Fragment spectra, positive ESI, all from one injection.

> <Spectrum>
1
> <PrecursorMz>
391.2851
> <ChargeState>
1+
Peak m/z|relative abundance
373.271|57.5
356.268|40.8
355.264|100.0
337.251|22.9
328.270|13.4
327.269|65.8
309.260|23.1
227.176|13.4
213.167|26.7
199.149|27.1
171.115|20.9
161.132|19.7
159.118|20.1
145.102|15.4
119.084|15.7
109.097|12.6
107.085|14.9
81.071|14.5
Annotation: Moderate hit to 12-Ketolithocholic acid, CC(CCC(=O)O)C1CCC2C3CCC4CC(O)CCC4(C)C3CC(=O)C12C; C24H38O4 as [M+H]+. The formula is firmer than the structure. tR 222 s.
Annotated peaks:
  107.085 C8H11+
  119.084 C9H11+
  145.102 C11H13+
  161.132 C12H17+
  199.149 C15H19+
  327.269 C23H35O+ loss of CH2O2 + H2O
  337.251 C24H33O+ loss of 3 H2O
  355.264 C24H35O2+ loss of 2 H2O
  373.271 C24H37O3+ loss of H2O

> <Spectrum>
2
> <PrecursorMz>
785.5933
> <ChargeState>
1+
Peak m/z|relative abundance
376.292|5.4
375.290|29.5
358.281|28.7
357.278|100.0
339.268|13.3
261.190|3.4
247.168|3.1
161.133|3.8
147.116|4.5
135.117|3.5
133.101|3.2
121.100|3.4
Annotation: Ion formula C48H81O8+; adduct and structure open. Likely class: Steroids and steroid derivatives. tR 230 s.
Ranked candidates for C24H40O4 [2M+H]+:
  30% ChenoDeoxyCholic acid, CC(CCC(=O)O)C1CCC2C3C(O)CC4CC(O)CCC4(C)C3CCC12C
  6% Hyodeoxycholic acid, CC(CCC(=O)O)C1CCC2C3CC(O)C4CC(O)CCC4(C)C3CCC12C
  64% something else
Annotated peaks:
  147.116 C11H15+
  339.268 C24H35O+
  357.278 C24H37O2+
  375.290 C24H39O3+

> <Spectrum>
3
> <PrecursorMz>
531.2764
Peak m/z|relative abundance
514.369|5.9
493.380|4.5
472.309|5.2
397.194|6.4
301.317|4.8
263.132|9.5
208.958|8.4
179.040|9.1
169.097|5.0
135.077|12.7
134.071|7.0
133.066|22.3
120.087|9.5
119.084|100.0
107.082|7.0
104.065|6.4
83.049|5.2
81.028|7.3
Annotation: Unknown. tR 239 s.

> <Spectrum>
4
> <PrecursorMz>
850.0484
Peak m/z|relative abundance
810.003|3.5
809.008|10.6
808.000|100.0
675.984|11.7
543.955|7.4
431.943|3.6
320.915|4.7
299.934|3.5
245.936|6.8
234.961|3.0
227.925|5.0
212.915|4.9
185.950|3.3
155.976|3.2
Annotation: No confident match or formula. tR 241 s.

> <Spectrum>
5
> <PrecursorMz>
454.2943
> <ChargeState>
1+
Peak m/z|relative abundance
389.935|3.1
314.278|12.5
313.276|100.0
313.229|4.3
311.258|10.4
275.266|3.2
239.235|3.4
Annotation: Level 3: LPE 16:0 | C21H44NO7P | [M+H]+. Branching and the place of the chain on the backbone are not determined. tR 274 s.
Annotated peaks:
  311.258 C19H35O3+

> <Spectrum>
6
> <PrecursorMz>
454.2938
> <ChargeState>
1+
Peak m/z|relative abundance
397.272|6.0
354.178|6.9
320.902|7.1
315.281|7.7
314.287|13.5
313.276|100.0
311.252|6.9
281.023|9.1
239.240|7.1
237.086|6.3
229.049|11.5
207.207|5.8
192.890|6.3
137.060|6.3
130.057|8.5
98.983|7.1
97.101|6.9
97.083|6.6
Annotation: LPE 16:0, C21H44NO7P, [M+H]+; lysophosphatidylethanolamine by its class-specific fragments. Branching and the place of the chain on the backbone are not determined. tR 275 s.
Annotated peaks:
  97.101 C7H13+
  98.983 H4O4P+
  137.060 C8H9O2+
  397.272 C19H42O6P+ loss of C2H3NO

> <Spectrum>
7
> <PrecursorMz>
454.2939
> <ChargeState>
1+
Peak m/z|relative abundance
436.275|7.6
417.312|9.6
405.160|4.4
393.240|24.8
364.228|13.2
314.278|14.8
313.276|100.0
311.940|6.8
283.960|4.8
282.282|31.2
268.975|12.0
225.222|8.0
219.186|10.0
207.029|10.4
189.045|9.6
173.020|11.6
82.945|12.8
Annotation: [M+H]+ of LPE 16:0, C21H44NO7P (rule-based lipid annotation). Branching and the place of the chain on the backbone are not determined. tR 277 s.
Annotated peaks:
  173.020 C3H10O6P+
  225.222 C15H29O+
  313.276 C19H37O3+
  393.240 C19H38O6P+ loss of C2H7NO

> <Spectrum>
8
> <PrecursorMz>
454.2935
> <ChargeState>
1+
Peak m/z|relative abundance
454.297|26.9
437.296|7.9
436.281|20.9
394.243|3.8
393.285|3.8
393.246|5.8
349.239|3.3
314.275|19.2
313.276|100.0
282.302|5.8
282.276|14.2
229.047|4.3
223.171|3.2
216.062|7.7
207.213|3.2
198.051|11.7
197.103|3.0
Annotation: Level 3: LPE 16:0 | C21H44NO7P | [M+H]+. The spectrum gives chain length, not branching or attachment site. tR 277 s.
Annotated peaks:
  198.051 C5H13NO5P+
  216.062 C5H15NO6P+
  229.047 C6H14O7P+
  436.281 C21H43NO6P+ loss of H2O
  454.297 C21H45NO7P+ precursor

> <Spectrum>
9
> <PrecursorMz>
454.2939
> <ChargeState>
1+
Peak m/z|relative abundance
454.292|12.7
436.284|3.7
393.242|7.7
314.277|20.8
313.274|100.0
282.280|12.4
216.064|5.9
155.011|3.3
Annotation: Lipid: LPE 16:0 (C21H44NO7P, [M+H]+). tR 282 s.
Annotated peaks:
  216.064 C5H15NO6P+
  282.280 C18H36NO+
  313.274 C19H37O3+
  393.242 C19H38O6P+ loss of C2H7NO
  454.292 C21H45NO7P+ precursor

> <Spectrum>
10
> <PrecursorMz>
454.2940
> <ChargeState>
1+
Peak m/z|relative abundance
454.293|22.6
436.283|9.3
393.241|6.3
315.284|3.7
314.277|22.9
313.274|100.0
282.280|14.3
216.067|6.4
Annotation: LPE 16:0, C21H44NO7P, [M+H]+; lysophosphatidylethanolamine by its class-specific fragments. tR 283 s.
Annotated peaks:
  282.280 C18H36NO+
  313.274 C19H37O3+
  393.241 C19H38O6P+ loss of C2H7NO
  436.283 C21H43NO6P+ loss of H2O
  454.293 C21H45NO7P+ precursor

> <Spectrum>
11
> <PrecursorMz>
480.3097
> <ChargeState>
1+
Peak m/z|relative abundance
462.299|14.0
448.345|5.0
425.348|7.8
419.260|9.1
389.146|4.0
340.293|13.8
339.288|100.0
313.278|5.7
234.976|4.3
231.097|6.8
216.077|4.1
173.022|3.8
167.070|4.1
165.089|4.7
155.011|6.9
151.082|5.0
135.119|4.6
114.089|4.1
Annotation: Level 3: LPE 18:1 | C23H46NO7P | [M+H]+. The chain is known only by its carbons and double bonds. tR 292 s.
Annotated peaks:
  155.011 C3H8O5P+
  167.070 C9H11O3+
  216.077 C9H15NO3P+
  339.288 C21H39O3+
  462.299 C23H45NO6P+ loss of H2O

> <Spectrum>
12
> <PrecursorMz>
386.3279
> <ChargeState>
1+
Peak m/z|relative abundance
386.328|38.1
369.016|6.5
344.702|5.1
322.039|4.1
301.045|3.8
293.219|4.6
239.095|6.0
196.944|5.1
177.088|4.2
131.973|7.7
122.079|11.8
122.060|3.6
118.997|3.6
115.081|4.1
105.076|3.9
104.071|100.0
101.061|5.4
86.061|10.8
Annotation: Ion formula C22H44NO4+; adduct and structure open. tR 298 s.
Annotated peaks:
  86.061 C4H8NO+
  104.071 C4H10NO2+
  386.328 C22H44NO4+ precursor

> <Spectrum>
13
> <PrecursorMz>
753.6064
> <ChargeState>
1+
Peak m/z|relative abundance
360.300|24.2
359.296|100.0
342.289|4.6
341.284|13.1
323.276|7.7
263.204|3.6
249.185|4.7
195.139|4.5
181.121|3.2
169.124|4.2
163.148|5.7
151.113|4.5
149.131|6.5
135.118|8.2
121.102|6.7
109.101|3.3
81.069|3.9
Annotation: Ion formula C48H81O6+; adduct and structure open. tR 309 s.
Annotated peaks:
  121.102 C9H13+
  163.148 C12H19+
  195.139 C12H19O2+
  249.185 C16H25O2+
  341.284 C24H37O+
  359.296 C24H39O2+

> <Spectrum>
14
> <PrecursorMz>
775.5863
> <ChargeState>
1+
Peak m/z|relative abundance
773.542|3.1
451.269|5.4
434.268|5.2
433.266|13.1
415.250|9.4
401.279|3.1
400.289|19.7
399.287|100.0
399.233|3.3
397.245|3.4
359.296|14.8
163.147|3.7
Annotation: Ion formula C48H80NaO6+; adduct and structure open. Likely class: Steroids and steroid derivatives. tR 311 s.
Annotated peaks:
  359.296 C24H39O2+
  415.250 C25H35O5+

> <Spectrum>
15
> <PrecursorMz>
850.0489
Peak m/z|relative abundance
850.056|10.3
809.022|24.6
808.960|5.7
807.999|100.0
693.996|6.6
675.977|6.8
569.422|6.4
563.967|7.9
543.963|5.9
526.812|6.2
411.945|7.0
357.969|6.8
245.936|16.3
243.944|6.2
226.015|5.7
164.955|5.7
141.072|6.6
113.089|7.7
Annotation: Unassigned. tR 322 s.

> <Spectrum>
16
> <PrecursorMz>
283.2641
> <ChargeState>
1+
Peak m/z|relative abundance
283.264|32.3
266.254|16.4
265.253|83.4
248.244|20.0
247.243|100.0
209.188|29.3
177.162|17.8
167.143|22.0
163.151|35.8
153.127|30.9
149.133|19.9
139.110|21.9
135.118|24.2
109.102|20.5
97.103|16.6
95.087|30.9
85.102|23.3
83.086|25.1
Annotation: Ion formula C18H35O2+; adduct and structure open. tR 324 s.
Annotated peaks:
  83.086 C6H11+
  85.102 C6H13+
  109.102 C8H13+
  149.133 C11H17+
  153.127 C10H17O+
  167.143 C11H19O+
  247.243 C18H31+ loss of 2 H2O
  265.253 C18H33O+ loss of H2O
  283.264 C18H35O2+ precursor

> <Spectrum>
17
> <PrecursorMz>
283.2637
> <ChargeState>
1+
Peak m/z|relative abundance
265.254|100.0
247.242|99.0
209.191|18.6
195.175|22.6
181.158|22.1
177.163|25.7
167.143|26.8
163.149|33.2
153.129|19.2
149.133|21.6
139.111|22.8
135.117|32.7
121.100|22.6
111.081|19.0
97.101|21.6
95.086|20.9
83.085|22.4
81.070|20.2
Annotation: Ion formula C18H35O2+; adduct and structure open. tR 325 s.
Annotated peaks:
  81.070 C6H9+
  83.085 C6H11+
  95.086 C7H11+
  97.101 C7H13+
  111.081 C7H11O+
  121.100 C9H13+
  135.117 C10H15+
  139.111 C9H15O+
  149.133 C11H17+
  167.143 C11H19O+
  181.158 C12H21O+
  195.175 C13H23O+ loss of C5H12O
  209.191 C14H25O+ loss of C4H10O
  247.242 C18H31+ loss of 2 H2O
  265.254 C18H33O+ loss of H2O

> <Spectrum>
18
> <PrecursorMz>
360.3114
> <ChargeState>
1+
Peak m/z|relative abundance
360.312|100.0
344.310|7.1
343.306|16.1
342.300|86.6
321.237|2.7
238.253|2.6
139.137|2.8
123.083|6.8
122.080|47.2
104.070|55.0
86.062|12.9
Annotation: C20H42NO4+; most likely C20H41NO4 as [M+H]+. No structure assigned. Likely class: Fatty Acyls. tR 334 s.
Ranked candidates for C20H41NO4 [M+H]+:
  43% [2-amino-3-hydroxy-2-(hydroxymethyl)propyl] hexadecanoate, CCCCCCCCCCCCCCCC(=O)OCC(N)(CO)CO
  27% [bis(2-hydroxyethyl)amino] hexadecanoate, CCCCCCCCCCCCCCCC(=O)ON(CCO)CCO
  30% something else
Annotated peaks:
  104.070 C4H10NO2+
  122.080 C4H12NO3+
  342.300 C20H40NO3+ loss of H2O
  360.312 C20H42NO4+ precursor

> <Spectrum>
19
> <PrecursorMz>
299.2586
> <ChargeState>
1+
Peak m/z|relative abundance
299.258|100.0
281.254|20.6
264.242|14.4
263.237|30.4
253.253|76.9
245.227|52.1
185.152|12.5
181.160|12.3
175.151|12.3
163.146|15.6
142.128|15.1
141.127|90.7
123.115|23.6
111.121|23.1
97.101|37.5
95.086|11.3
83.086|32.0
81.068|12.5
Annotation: Ion formula C18H35O3+; adduct and structure open. tR 337 s.
Annotated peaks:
  83.086 C6H11+
  95.086 C7H11+
  97.101 C7H13+
  141.127 C9H17O+
  181.160 C12H21O+
  245.227 C18H29+ loss of 3 H2O
  253.253 C17H33O+ loss of CH2O2
  263.237 C18H31O+ loss of 2 H2O
  299.258 C18H35O3+ precursor

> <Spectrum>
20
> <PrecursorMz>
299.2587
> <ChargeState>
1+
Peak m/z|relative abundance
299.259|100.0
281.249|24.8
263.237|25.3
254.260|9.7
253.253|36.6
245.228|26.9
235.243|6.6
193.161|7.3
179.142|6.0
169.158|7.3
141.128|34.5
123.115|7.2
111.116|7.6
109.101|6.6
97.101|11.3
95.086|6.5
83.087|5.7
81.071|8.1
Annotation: Ion formula C18H35O3+; adduct and structure open. tR 338 s.
Annotated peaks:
  81.071 C6H9+
  95.086 C7H11+
  97.101 C7H13+
  109.101 C8H13+
  111.116 C8H15+
  141.128 C9H17O+
  169.158 C11H21O+
  235.243 C17H31+ loss of CH2O2 + H2O
  245.228 C18H29+ loss of 3 H2O
  253.253 C17H33O+ loss of CH2O2
  263.237 C18H31O+ loss of 2 H2O
  281.249 C18H33O2+ loss of H2O
  299.259 C18H35O3+ precursor

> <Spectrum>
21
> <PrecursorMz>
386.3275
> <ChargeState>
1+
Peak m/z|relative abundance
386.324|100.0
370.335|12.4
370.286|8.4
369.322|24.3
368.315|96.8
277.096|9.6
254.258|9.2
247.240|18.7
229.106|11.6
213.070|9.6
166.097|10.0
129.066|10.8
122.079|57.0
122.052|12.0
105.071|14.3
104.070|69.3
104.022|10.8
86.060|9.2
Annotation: Ion formula C22H44NO4+; adduct and structure open. tR 346 s.
Annotated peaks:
  86.060 C4H8NO+
  104.070 C4H10NO2+
  368.315 C22H42NO3+ loss of H2O
  386.324 C22H44NO4+ precursor

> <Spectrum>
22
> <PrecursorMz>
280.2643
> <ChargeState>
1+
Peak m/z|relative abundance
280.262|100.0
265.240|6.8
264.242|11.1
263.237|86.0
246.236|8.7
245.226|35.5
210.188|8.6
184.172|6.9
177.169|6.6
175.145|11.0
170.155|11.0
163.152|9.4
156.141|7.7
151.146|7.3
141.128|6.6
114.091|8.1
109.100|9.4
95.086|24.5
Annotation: Ion formula C18H34NO+; adduct and structure open. Likely class: Fatty Acyls. tR 349 s.
Annotated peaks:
  95.086 C7H11+
  114.091 C6H12NO+
  141.128 C9H17O+
  245.226 C18H29+ loss of H2O + NH3
  246.236 C18H30+•
  263.237 C18H31O+ loss of NH3
  280.262 C18H34NO+ precursor

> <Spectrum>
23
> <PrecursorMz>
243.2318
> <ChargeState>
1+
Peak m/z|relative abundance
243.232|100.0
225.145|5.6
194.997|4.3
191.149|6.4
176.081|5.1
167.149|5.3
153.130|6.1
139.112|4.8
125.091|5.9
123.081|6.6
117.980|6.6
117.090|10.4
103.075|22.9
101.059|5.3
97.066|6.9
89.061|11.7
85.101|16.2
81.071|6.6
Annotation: C15H31O2+; most likely C15H30O2 as [M+H]+. No structure assigned. Likely class: Fatty Acyls. tR 385 s.
Ranked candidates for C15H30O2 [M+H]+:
  32% Methyl tetradecanoate, CCCCCCCCCCCCCC(=O)OC
  23% Ethyl tridecanoate, CCCCCCCCCCCCC(=O)OCC
  45% something else
Annotated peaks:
  81.071 C6H9+
  85.101 C6H13+
  97.066 C6H9O+
  101.059 C5H9O2+
  103.075 C5H11O2+
  117.090 C6H13O2+
  243.232 C15H31O2+ precursor

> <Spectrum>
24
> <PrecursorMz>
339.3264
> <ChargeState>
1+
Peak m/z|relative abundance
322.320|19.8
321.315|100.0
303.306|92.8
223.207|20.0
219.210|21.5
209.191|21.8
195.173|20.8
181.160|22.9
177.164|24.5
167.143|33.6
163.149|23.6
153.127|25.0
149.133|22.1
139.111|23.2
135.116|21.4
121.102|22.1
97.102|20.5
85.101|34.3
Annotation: Ion formula C22H43O2+; adduct and structure open. tR 411 s.
Annotated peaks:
  85.101 C6H13+
  97.102 C7H13+
  121.102 C9H13+
  135.116 C10H15+
  139.111 C9H15O+
  149.133 C11H17+
  153.127 C10H17O+
  163.149 C12H19+
  167.143 C11H19O+
  177.164 C13H21+
  181.160 C12H21O+
  195.173 C13H23O+
  209.191 C14H25O+
  223.207 C15H27O+
  303.306 C22H39+ loss of 2 H2O
  321.315 C22H41O+ loss of H2O

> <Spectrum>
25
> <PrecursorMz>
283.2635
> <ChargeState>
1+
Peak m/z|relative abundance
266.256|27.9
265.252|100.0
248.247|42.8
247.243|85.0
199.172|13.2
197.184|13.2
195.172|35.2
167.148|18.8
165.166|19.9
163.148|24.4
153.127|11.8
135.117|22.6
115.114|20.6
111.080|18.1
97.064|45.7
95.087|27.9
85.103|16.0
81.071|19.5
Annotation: Ion formula C18H35O2+; adduct and structure open. Likely class: Lactones. tR 419 s.
Ranked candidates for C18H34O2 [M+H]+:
  22% 5-tetradecyloxolan-2-one, CCCCCCCCCCCCCCC1CCC(=O)O1
  5% 13-hexyl-oxacyclotridecan-2-one, CCCCCCC1CCCCCCCCCCC(=O)O1
  73% something else
Annotated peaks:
  81.071 C6H9+
  97.064 C6H9O+
  111.080 C7H11O+
  135.117 C10H15+
  153.127 C10H17O+
  247.243 C18H31+ loss of 2 H2O
  265.252 C18H33O+ loss of H2O

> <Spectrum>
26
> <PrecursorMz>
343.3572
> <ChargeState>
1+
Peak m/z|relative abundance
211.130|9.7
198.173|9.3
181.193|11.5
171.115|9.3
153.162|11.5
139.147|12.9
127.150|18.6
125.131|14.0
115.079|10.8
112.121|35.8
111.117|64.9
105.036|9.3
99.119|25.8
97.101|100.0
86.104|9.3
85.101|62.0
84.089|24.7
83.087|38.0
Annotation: C22H47O2+; most likely C22H46O2 as [M+H]+. No structure assigned. Likely class: Fatty Acyls. tR 437 s.
Annotated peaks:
  85.101 C6H13+
  97.101 C7H13+
  111.117 C8H15+
  139.147 C10H19+

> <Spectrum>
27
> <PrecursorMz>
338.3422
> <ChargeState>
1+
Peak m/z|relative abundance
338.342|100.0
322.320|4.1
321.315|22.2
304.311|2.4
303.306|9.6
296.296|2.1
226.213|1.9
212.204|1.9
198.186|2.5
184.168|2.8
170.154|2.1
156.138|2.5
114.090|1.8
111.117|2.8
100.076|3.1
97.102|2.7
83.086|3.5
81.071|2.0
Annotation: C22H44NO+; most likely C22H43NO as [M+H]+. No structure assigned. Likely class: Fatty Acyls. tR 468 s.
Annotated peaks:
  83.086 C6H11+
  97.102 C7H13+
  100.076 C5H10NO+
  111.117 C8H15+
  156.138 C9H18NO+
  170.154 C10H20NO+
  184.168 C11H22NO+
  198.186 C12H24NO+
  296.296 C19H38NO+ loss of C3H6
  303.306 C22H39+ loss of H2O + NH3
  321.315 C22H41O+ loss of NH3
  338.342 C22H44NO+ precursor

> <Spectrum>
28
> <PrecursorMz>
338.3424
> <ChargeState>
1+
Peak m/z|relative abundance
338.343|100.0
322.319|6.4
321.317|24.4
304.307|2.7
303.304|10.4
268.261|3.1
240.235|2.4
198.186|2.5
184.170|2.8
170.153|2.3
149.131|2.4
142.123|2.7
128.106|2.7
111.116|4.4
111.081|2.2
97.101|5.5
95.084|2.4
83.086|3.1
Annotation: C22H44NO+; most likely C22H43NO as [M+H]+. No structure assigned. Likely class: Fatty Acyls. tR 469 s.
Annotated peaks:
  83.086 C6H11+
  97.101 C7H13+
  111.081 C7H11O+
  111.116 C8H15+
  128.106 C7H14NO+
  142.123 C8H16NO+
  170.153 C10H20NO+
  184.170 C11H22NO+
  198.186 C12H24NO+
  303.304 C22H39+ loss of H2O + NH3
  321.317 C22H41O+ loss of NH3
  338.343 C22H44NO+ precursor

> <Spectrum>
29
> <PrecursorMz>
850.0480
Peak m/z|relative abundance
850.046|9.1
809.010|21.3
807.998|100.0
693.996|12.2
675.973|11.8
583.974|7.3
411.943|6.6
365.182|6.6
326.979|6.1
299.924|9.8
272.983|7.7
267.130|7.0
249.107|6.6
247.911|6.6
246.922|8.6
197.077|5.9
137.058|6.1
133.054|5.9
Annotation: No confident match or formula. tR 476 s.
